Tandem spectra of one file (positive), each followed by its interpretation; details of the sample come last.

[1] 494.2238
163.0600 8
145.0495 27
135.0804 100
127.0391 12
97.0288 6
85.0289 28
Level 3: related to the [M+NH4]+ ion of Benzyl gentiobioside, OCC1OC(OCC2OC(OCc3ccccc3)C(O)C(O)C2O)C(O)C(O)C1O, with +C2H4O (+44.0262 Da). So [M+NH4]+ of C21H32O12. The formula is firmer than the structure. RT = 240 s.
Assigned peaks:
  163.0600 = C6H11O5+
  145.0495 = C6H9O4+
  135.0804 = C9H11O+
  97.0288 = C5H5O2+
  85.0289 = C4H5O2+

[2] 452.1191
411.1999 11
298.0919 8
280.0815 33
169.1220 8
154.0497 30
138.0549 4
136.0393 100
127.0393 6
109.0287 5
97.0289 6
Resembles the [M+H]+ spectrum of [(2R,3S,4S,5R,6S)-6-(3,4-dihydroxybenzoyl)oxy-3,4,5-trihydroxyoxan-2-yl]methyl 3,4-dihydroxybenzoate (O=C(OCC1OC(OC(=O)c2ccc(O)c(O)c2)C(O)C(O)C1O)c1ccc(O)c(O)c1, m/z 453.1028); the precursor differs by +HN -O. That gives C20H21NO11 ([M+H]+). Treat the relationship as a lead only. RT = 243 s.
Assigned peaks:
  280.0815 = C13H14NO6+
  154.0497 = C7H8NO3+
  136.0393 = C7H6NO2+
  109.0287 = C6H5O2+
  97.0289 = C5H5O2+

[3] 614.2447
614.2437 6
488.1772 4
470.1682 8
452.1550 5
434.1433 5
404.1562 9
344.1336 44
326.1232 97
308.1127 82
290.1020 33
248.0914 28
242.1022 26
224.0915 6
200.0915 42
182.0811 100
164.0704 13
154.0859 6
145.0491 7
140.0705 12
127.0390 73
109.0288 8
Ion formula C28H40NO14+; adduct and structure open. Confidence 0.94. RT = 243 s.
Assigned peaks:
  614.2437 = C28H40NO14+ precursor
  488.1772 = C21H30NO12+
  470.1682 = C21H28NO11+
  452.1550 = C21H26NO10+
  404.1562 = C17H26NO10+
  344.1336 = C15H22NO8+
  326.1232 = C15H20NO7+
  308.1127 = C15H18NO6+
  290.1020 = C15H16NO5+
  248.0914 = C13H14NO4+
  242.1022 = C11H16NO5+
  224.0915 = C11H14NO4+
  200.0915 = C9H14NO4+
  182.0811 = C9H12NO3+
  164.0704 = C9H10NO2+
  154.0859 = C8H12NO2+
  145.0491 = C6H9O4+
  140.0705 = C7H10NO2+
  109.0288 = C6H5O2+

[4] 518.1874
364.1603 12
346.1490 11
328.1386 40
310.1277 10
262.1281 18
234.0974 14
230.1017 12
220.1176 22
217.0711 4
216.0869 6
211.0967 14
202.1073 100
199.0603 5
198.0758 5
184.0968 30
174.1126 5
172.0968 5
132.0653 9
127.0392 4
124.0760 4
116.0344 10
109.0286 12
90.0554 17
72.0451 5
Ion formula C22H32NO13+; adduct and structure open. Confidence 0.98. RT = 244 s.
Assigned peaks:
  364.1603 = C15H26NO9+
  346.1490 = C15H24NO8+
  328.1386 = C15H22NO7+
  310.1277 = C15H20NO6+
  262.1281 = C11H20NO6+
  234.0974 = C9H16NO6+
  230.1017 = C10H16NO5+
  220.1176 = C9H18NO5+
  217.0711 = C9H13O6+
  216.0869 = C9H14NO5+
  211.0967 = C11H15O4+
  202.1073 = C9H16NO4+
  199.0603 = C9H11O5+
  198.0758 = C9H12NO4+
  184.0968 = C9H14NO3+
  174.1126 = C8H16NO3+
  172.0968 = C8H14NO3+
  132.0653 = C5H10NO3+
  124.0760 = C7H10NO+
  116.0344 = C4H6NO3+
  109.0286 = C6H5O2+
  90.0554 = C3H8NO2+
  72.0451 = C3H6NO+

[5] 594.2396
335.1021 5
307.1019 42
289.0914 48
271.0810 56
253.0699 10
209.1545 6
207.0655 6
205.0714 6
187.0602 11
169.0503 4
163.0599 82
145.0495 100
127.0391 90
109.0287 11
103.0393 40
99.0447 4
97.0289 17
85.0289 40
Ion C25H40NO15+, likely [M+NH4]+ of C25H36O15; structure open. Class: Saccharolipids. Confidence 0.98. RT = 247 s.
Assigned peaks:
  307.1019 = C12H19O9+
  289.0914 = C12H17O8+
  271.0810 = C12H15O7+
  253.0699 = C12H13O6+
  209.1545 = C13H21O2+
  207.0655 = C11H11O4+
  205.0714 = C8H13O6+
  187.0602 = C8H11O5+
  169.0503 = C8H9O4+
  163.0599 = C6H11O5+
  145.0495 = C6H9O4+
  109.0287 = C6H5O2+
  103.0393 = C4H7O3+
  99.0447 = C5H7O2+
  97.0289 = C5H5O2+
  85.0289 = C4H5O2+

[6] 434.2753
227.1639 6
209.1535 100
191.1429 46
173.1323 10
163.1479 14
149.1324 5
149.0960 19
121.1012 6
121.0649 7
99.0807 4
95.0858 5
Ion C21H40NO8+, likely [M+NH4]+ of C21H36O8; structure open. Confidence 0.95. RT = 249 s.
Assigned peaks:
  227.1639 = C13H23O3+
  209.1535 = C13H21O2+
  191.1429 = C13H19O+
  173.1323 = C13H17+
  163.1479 = C12H19+
  149.1324 = C11H17+
  149.0960 = C10H13O+
  121.1012 = C9H13+
  121.0649 = C8H9O+
  99.0807 = C6H11O+
  95.0858 = C7H11+

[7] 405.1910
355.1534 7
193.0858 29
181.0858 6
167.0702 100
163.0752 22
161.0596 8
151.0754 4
Ion formula C22H29O7+; adduct and structure open. Confidence 1.00. RT = 251 s.
Assigned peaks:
  355.1534 = C21H23O5+ loss of CH6O2
  193.0858 = C11H13O3+
  181.0858 = C10H13O3+
  167.0702 = C9H11O3+
  163.0752 = C10H11O2+
  161.0596 = C10H9O2+
  151.0754 = C9H11O2+

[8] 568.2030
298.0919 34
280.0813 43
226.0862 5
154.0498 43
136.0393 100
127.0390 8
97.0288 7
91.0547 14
Ion formula C26H34NO13+; adduct and structure open. Confidence 1.00. RT = 253 s.
Assigned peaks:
  298.0919 = C13H16NO7+
  280.0813 = C13H14NO6+
  226.0862 = C14H12NO2+
  154.0498 = C7H8NO3+
  136.0393 = C7H6NO2+
  97.0288 = C5H5O2+
  91.0547 = C7H7+

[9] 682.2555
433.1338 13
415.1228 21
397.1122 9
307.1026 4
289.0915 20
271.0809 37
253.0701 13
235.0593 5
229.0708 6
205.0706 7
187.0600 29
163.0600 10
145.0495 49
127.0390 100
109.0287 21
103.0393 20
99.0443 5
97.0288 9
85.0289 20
Ion C28H44NO18+, likely [M+NH4]+ of C28H40O18; structure open. Confidence 0.84. RT = 255 s.
Assigned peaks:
  433.1338 = C18H25O12+
  415.1228 = C18H23O11+
  397.1122 = C18H21O10+
  307.1026 = C12H19O9+
  289.0915 = C12H17O8+
  271.0809 = C12H15O7+
  253.0701 = C12H13O6+
  235.0593 = C12H11O5+
  229.0708 = C10H13O6+
  205.0706 = C8H13O6+
  187.0600 = C8H11O5+
  163.0600 = C6H11O5+
  145.0495 = C6H9O4+
  109.0287 = C6H5O2+
  103.0393 = C4H7O3+
  99.0443 = C5H7O2+
  97.0288 = C5H5O2+
  85.0289 = C4H5O2+

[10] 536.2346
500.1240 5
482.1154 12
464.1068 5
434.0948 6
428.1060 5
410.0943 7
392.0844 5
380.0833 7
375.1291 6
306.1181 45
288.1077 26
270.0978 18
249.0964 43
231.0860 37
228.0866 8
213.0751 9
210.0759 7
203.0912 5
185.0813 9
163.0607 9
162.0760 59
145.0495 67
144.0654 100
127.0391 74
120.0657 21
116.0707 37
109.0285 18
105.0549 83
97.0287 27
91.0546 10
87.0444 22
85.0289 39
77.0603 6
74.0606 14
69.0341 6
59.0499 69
Best ion formula, uncertain: C23H38NO13+. Confidence 0.75. RT = 255 s.
Assigned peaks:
  410.0943 = C14H20NO13+
  392.0844 = C14H18NO12+
  380.0833 = C13H18NO12+
  375.1291 = C16H23O10+
  306.1181 = C12H20NO8+
  288.1077 = C12H18NO7+
  270.0978 = C12H16NO6+
  249.0964 = C10H17O7+
  231.0860 = C10H15O6+
  228.0866 = C10H14NO5+
  213.0751 = C10H13O5+
  210.0759 = C10H12NO4+
  203.0912 = C9H15O5+
  185.0813 = C9H13O4+
  163.0607 = C6H11O5+
  162.0760 = C6H12NO4+
  145.0495 = C6H9O4+
  109.0285 = C6H5O2+
  105.0549 = C4H9O3+
  97.0287 = C5H5O2+
  91.0546 = C7H7+
  87.0444 = C4H7O2+
  85.0289 = C4H5O2+
  77.0603 = C3H9O2+
  69.0341 = C4H5O+
  59.0499 = C3H7O+

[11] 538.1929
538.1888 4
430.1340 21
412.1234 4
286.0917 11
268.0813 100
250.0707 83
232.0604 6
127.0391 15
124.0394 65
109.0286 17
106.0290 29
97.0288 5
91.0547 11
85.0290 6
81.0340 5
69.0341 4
Ion C25H32NO12+, likely [M+H]+ of C25H31NO12; structure open. Class: Organooxygen compounds. Confidence 0.99. RT = 259 s.
Assigned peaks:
  538.1888 = C25H32NO12+ precursor
  430.1340 = C18H24NO11+
  412.1234 = C18H22NO10+
  286.0917 = C12H16NO7+
  268.0813 = C12H14NO6+
  250.0707 = C12H12NO5+
  232.0604 = C12H10NO4+
  124.0394 = C6H6NO2+
  109.0286 = C6H5O2+
  106.0290 = C6H4NO+
  97.0288 = C5H5O2+
  91.0547 = C7H7+
  85.0290 = C4H5O2+
  81.0340 = C5H5O+
  69.0341 = C4H5O+
Structure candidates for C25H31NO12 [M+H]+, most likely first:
  O=C(OCC1OC(OCC2OC(OCc3ccccc3)C(O)C(O)C2O)C(O)C(O)C1O)c1cccnc1 (in silico), p=18%
  something else, p=82%

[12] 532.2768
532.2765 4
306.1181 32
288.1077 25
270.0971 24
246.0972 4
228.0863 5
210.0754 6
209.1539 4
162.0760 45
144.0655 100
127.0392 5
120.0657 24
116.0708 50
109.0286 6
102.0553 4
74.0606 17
Ion formula C25H42NO11+; adduct and structure open. Confidence 0.95. RT = 263 s.
Assigned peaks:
  532.2765 = C25H42NO11+ precursor
  306.1181 = C12H20NO8+
  288.1077 = C12H18NO7+
  270.0971 = C12H16NO6+
  246.0972 = C10H16NO6+
  228.0863 = C10H14NO5+
  210.0754 = C10H12NO4+
  209.1539 = C13H21O2+
  162.0760 = C6H12NO4+
  144.0655 = C6H10NO3+
  120.0657 = C4H10NO3+
  116.0708 = C5H10NO2+
  109.0286 = C6H5O2+
  102.0553 = C4H8NO2+
  74.0606 = C3H8NO+

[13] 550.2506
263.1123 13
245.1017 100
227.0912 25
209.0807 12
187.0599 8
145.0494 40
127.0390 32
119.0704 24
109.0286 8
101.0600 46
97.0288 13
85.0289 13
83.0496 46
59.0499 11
Ion C24H40NO13+, likely [M+NH4]+ of C24H36O13; structure open. Confidence 0.99. RT = 263 s.
Assigned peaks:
  263.1123 = C11H19O7+
  245.1017 = C11H17O6+
  227.0912 = C11H15O5+
  209.0807 = C11H13O4+
  187.0599 = C8H11O5+
  145.0494 = C6H9O4+
  119.0704 = C5H11O3+
  109.0286 = C6H5O2+
  101.0600 = C5H9O2+
  97.0288 = C5H5O2+
  85.0289 = C4H5O2+
  83.0496 = C5H7O+
  59.0499 = C3H7O+

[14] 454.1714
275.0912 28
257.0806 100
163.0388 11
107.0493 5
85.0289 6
Ion C21H28NO10+, likely [M+NH4]+ of C21H24O10; structure open. Class: Stilbenes. Confidence 0.99. RT = 264 s.
Assigned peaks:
  275.0912 = C15H15O5+
  257.0806 = C15H13O4+
  163.0388 = C9H7O3+
  107.0493 = C7H7O+
  85.0289 = C4H5O2+

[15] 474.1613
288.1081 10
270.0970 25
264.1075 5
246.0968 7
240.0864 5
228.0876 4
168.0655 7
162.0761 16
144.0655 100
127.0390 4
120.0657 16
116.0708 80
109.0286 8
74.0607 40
Ion formula C20H28NO12+; adduct and structure open. Confidence 0.95. RT = 266 s.
Assigned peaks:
  288.1081 = C12H18NO7+
  270.0970 = C12H16NO6+
  264.1075 = C10H18NO7+
  246.0968 = C10H16NO6+
  240.0864 = C11H14NO5+
  228.0876 = C10H14NO5+
  168.0655 = C8H10NO3+
  162.0761 = C6H12NO4+
  144.0655 = C6H10NO3+
  120.0657 = C4H10NO3+
  116.0708 = C5H10NO2+
  109.0286 = C6H5O2+
  74.0607 = C3H8NO+

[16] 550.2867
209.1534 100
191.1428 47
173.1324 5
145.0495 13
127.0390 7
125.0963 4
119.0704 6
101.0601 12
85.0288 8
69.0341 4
Ion C25H44NO12+, likely [M+NH4]+ of C25H40O12; structure open. Confidence 0.96. RT = 268 s.
Assigned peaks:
  209.1534 = C13H21O2+
  191.1428 = C13H19O+
  173.1324 = C13H17+
  145.0495 = C6H9O4+
  125.0963 = C8H13O+
  119.0704 = C5H11O3+
  101.0601 = C5H9O2+
  85.0288 = C4H5O2+
  69.0341 = C4H5O+

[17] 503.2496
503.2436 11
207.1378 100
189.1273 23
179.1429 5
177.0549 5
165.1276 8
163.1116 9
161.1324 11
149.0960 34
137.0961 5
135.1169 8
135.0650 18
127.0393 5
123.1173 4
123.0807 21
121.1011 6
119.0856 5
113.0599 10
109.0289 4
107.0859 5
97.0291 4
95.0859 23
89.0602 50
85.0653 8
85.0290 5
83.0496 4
Ion formula C24H39O11+; adduct and structure open. Confidence 0.99. RT = 268 s.
Assigned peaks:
  207.1378 = C13H19O2+
  189.1273 = C13H17O+
  179.1429 = C12H19O+
  177.0549 = C10H9O3+
  165.1276 = C11H17O+
  163.1116 = C11H15O+
  161.1324 = C12H17+
  149.0960 = C10H13O+
  137.0961 = C9H13O+
  135.1169 = C10H15+
  135.0650 = C5H11O4+
  123.1173 = C9H15+
  123.0807 = C8H11O+
  121.1011 = C9H13+
  119.0856 = C9H11+
  113.0599 = C6H9O2+
  109.0289 = C6H5O2+
  107.0859 = C8H11+
  97.0291 = C5H5O2+
  95.0859 = C7H11+
  89.0602 = C4H9O2+
  85.0653 = C5H9O+
  85.0290 = C4H5O2+
  83.0496 = C5H7O+

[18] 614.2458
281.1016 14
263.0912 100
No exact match. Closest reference: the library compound, COc1cc(C2c3cc(OC)c(OC4OC(CO)C(O)C(O)C4O)c(OC)c3CC(CO)C2CO)cc(OC)c1O ([M+NH4]+ 600.2651), shifted by +13.9793 (+O -H2). Formula C28H36O14, [M+NH4]+. Reads as CH2 oxidized to a carbonyl. The scaffold is a hypothesis. RT = 269 s.
Assigned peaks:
  281.1016 = C14H17O6+
  263.0912 = C14H15O5+

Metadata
Species: Chamaedorea metallica
Mass spectrometer: Orbitrap Fusion
Setting: botanical garden, adult live plants
Material: leaf
Dataset: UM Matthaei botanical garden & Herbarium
